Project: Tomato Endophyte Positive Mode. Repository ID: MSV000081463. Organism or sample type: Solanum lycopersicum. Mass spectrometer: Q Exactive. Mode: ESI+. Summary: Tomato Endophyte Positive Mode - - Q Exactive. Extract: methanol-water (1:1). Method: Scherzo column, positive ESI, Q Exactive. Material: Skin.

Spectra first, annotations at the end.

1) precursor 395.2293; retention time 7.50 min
70.066:100(C4H8N+) 72.081:5(C4H10N+) 84.081:2 86.097:3 98.060:8(C5H8NO+) 120.081:10(C8H10N+) 126.055:7(C6H8NO2+) 129.102:2 130.066:2 130.086:37(C6H12NO2+) 136.076:3 141.102:49(C7H13N2O+) 169.097:33(C8H13N2O2+) 195.113:5(C10H15N2O2+) 227.139:75(C11H19N2O3+) 266.150:10(C13H20N3O3+) 324.192:16(C16H26N3O4+ loss of C3H5NO) 395.227:22(precursor)
2) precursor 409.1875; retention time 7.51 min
70.066:42(C4H8N+) 72.081:24(C4H10N+) 84.081:7(C5H10N+) 96.045:6(C5H6NO+) 116.071:6(C5H10NO2+) 118.065:8(C8H8N+) 120.081:18(C8H10N+) 129.103:7(C6H13N2O+) 136.076:14(C8H10NO+) 144.081:6(C10H10N+) 146.060:54(C9H8NO+) 163.039:11(C9H7O3+) 188.071:100(C11H10NO2+) 197.129:7(C10H17N2O2+) 205.098:31(C11H13N2O2+) 213.124:16(C10H17N2O3+) 310.177:8 325.139:9
3) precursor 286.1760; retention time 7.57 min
70.066:100(C4H8N+) 72.081:8(C4H10N+) 75.056:4(C2H7N2O+) 84.045:4 84.081:6(C5H10N+) 86.097:36(C5H12N+) 110.072:4 116.071:63(C5H10NO2+) 120.081:3 127.087:11(C6H11N2O+) 129.102:4(C6H13N2O+) 143.118:22(C7H15N2O+) 144.066:8(C6H10NO3+) 155.082:12(C7H11N2O2+) 171.113:3 173.092:6(C7H13N2O3+) 229.155:6(C11H21N2O3+ loss of C2H3NO) 286.176:12(precursor)
4) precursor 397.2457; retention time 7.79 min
70.066:100(C4H8N+) 72.081:5(C4H10N+) 84.045:3 84.081:4 86.097:10(C5H12N+) 110.072:2 116.071:3 120.081:2 129.102:2 132.102:5(C6H14NO2+) 141.103:16(C7H13N2O+) 169.098:14(C8H13N2O2+) 169.134:3 229.155:88(C11H21N2O3+) 282.181:3 300.191:3 343.167:4 397.249:3(precursor)
5) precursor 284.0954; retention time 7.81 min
86.097:45(C5H12N+) 88.040:36(C3H6NO2+) 91.054:29(C7H7+) 95.049:100(C6H7O+) 115.055:21(C9H7+) 117.070:64(C9H9+) 123.027:31(C7H7S+) 123.117:21(C9H15+) 145.049:22(C6H9O4+) 149.042:33(C9H9S+) 162.014:26(C9H6OS+•) 162.092:22(C10H12NO+) 163.076:70(C10H11O2+) 177.037:75(C10H9OS+) 180.102:33(C10H14NO2+) 202.108:38(C9H16NO4+ loss of C4H2S) 243.147:24 284.094:100(precursor)

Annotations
1 (395.2293): Ion C19H31N4O5+, likely [M+H]+ of C19H30N4O5; structure open.
Candidates for C19H30N4O5 [M+H]+, with the chance of each: COC(=O)C1CCCN1C(=O)C1CCCN1C(=O)C1CCCN1C(=O)C(C)N (in silico), p=0.14; other, p=0.86
2 (409.1875): Ion formula C22H25N4O4+; adduct and structure open.
Candidates for C11H12N2O2 [2M+H]+, with the chance of each: Tryptophan, NC(Cc1c[nH]c2ccccc12)C(=O)O, p=0.30; other, p=0.70
3 (286.1760): Ion C13H24N3O4+, likely [M+H]+ of C13H23N3O4; structure open.
Candidates for C13H23N3O4 [M+H]+, with the chance of each: Gly-Pro-Ile, CCC(C)C(NC(=O)C1CCCN1C(=O)CN)C(=O)O, p=0.15; Gly-Pro-Leu, CC(C)CC(NC(=O)C1CCCN1C(=O)CN)C(=O)O, p=0.10; other, p=0.75
4 (397.2457): Ion C19H33N4O5+, likely [M+H]+ of C19H32N4O5; structure open. Class: Polypeptides.
Candidates for C19H32N4O5 [M+H]+, with the chance of each: CCC(C)C(NC(=O)C1CCCN1C(=O)C(C)NC(=O)C1CCCN1)C(=O)O (in silico), p=0.09; CC(C)CC(NC(=O)C1CCCN1C(=O)C(C)NC(=O)C1CCCN1)C(=O)O (in silico), p=0.03; other, p=0.88
5 (284.0954): Tentative composition C13H18NO4S+.
